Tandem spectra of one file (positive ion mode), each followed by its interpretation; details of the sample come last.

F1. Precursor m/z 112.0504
strong (>30%): 112.0504 [C4H6N3O+ precursor]
medium (5-30%): 70.0654 95.0239 [C4H3N2O+ (loss of NH3)]
weak (<5%): 82.0652 84.0808 94.0399 [C4H4N3+ (loss of H2O)]
What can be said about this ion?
Ion C4H6N3O+, likely [M+H]+ of C4H5N3O; structure open. Likely class: Diazines. Confidence 1.00. RT = 67 s.
Candidates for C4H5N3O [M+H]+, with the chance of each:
- Cytosine, N=c1ccnc(O)[nH]1: 0.32
- Isocytosine, Nc1nc(=O)cc[nH]1: 0.12
- something else: 0.56

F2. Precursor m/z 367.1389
strong (>30%): 104.1069 [C5H14NO+] 184.0733 [C5H15NO4P+]
medium (5-30%): 86.0965 [C5H12N+] 124.9997 [C2H6O4P+]
weak (<5%): 235.0942
Identity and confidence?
Ion formula C10H29N2O8P2+; adduct and structure open. This ion alone may not settle the call. Confidence 0.96. RT = 67 s

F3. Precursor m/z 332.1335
strong (>30%): 70.0654 [C4H8N+] 108.0807 [C7H10N+] 152.0706 [C8H10NO2+] 314.1231 [C14H20NO7+ (loss of H2O)] 332.1334 [C14H22NO8+ precursor]
medium (5-30%): 84.0808 [C5H10N+] 85.0285 [C4H5O2+] 97.0281 [C5H5O2+] 116.0704 [C5H10NO2+] 124.0754 [C7H10NO+] 129.1022 134.0600 [C8H8NO+] 136.0758 [C8H10NO+] 163.0441 170.0811 [C8H12NO3+] 185.0919 186.1123 [C9H16NO3+] 226.8936 244.0712
weak (<5%): 84.0444 [C4H6NO+] 231.8998 249.9093
Annotation?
Ion C14H22NO8+, likely [M+H]+ of C14H21NO8; structure open. Confidence 0.95. RT = 102 s

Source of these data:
Species: Solanum lycopersicum
Mass spectrometer: Q Exactive
Preparation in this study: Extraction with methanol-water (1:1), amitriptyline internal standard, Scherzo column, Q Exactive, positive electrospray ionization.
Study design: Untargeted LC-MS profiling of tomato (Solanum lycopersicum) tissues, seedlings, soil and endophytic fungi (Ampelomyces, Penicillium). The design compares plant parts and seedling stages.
Run details: extract: methanol-water (1:1); time: 24h; method: Scherzo column, positive ESI, Q Exactive; material: Seedling
Project: Tomato Endophyte Positive Mode
